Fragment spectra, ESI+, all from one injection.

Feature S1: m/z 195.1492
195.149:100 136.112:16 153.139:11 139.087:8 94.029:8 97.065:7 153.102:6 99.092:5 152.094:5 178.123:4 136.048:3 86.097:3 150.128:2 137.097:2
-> The ion is C11H19N2O+. Retention 168 s.
Peak formulas, by exact mass: 86.097 = C5H12N+; 94.029 = C5H4NO+; 97.065 = C6H9O+ (C5H10N2 lost); 99.092 = C5H11N2+ (C6H8O lost); 136.112 = C9H14N+ (C2H5NO lost); 137.097 = C9H13O+ (C2H6N2 lost); 139.087 = C7H11N2O+ (C4H8 lost); 150.128 = C10H16N+ (CH3NO lost); 152.094 = C8H12N2O+•; 153.102 = C8H13N2O+ (C3H6 lost); 153.139 = C9H17N2+ (C2H2O lost); 178.123 = C11H16NO+ (NH3 lost); 195.149 = C11H19N2O+ precursor

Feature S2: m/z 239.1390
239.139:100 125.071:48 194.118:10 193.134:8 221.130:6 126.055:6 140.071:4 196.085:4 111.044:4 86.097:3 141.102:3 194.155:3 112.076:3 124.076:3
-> The ion is C12H19N2O3+. Retention 166 s.
Peak formulas, by exact mass: 86.097 = C5H12N+; 111.044 = C6H7O2+; 112.076 = C6H10NO+; 124.076 = C7H10NO+; 125.071 = C6H9N2O+; 126.055 = C6H8NO2+; 140.071 = C7H10NO2+ (C5H9NO lost); 141.102 = C7H13N2O+ (C5H6O2 lost); 193.134 = C11H17N2O+ (CH2O2 lost); 194.118 = C11H16NO2+ (CH3NO lost); 221.130 = C12H17N2O2+ (H2O lost); 239.139 = C12H19N2O3+ precursor

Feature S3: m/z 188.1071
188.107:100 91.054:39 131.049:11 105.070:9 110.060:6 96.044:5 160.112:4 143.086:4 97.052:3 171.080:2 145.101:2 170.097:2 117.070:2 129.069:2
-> The ion is C12H14NO+. Retention 177 s.
Peak formulas, by exact mass: 91.054 = C7H7+ (C5H7NO lost); 96.044 = C5H6NO+ (C7H8 lost); 105.070 = C8H9+ (C4H5NO lost); 110.060 = C6H8NO+ (C6H6 lost); 117.070 = C9H9+ (C3H5NO lost); 129.069 = C10H9+ (C2H5NO lost); 131.049 = C9H7O+ (C3H7N lost); 143.086 = C11H11+ (CH3NO lost); 145.101 = C11H13+ (HNCO lost); 160.112 = C11H14N+ (CO lost); 170.097 = C12H12N+ (H2O lost); 171.080 = C12H11O+ (NH3 lost); 188.107 = C12H14NO+ precursor

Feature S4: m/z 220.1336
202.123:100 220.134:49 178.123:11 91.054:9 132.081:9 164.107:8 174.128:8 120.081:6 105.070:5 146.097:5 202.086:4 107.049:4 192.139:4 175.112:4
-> C13H18NO2+; most likely C13H17NO2 as [M+H]+. No structure assigned. Retention 179 s.
Peak formulas, by exact mass: 91.054 = C7H7+; 105.070 = C8H9+; 107.049 = C7H7O+; 120.081 = C8H10N+; 132.081 = C9H10N+ (C4H8O2 lost); 146.097 = C10H12N+ (C3H6O2 lost); 164.107 = C10H14NO+ (C3H4O lost); 174.128 = C12H16N+ (CH2O2 lost); 178.123 = C11H16NO+ (C2H2O lost); 192.139 = C12H18NO+ (CO lost); 202.123 = C13H16NO+ (H2O lost); 220.134 = C13H18NO2+ precursor

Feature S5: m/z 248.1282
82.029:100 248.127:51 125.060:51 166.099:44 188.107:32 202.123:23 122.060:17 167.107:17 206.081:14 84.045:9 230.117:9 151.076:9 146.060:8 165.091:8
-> No confident match or formula. Retention 162 s.

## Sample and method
Organism: Homo sapiens
MS platform: Q Exactive
Method: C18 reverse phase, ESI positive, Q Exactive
Material: tooth powder
Clinical group: no disease reported
Extract: methanol-water (1:1)
Dataset: phase2 1000 teeth
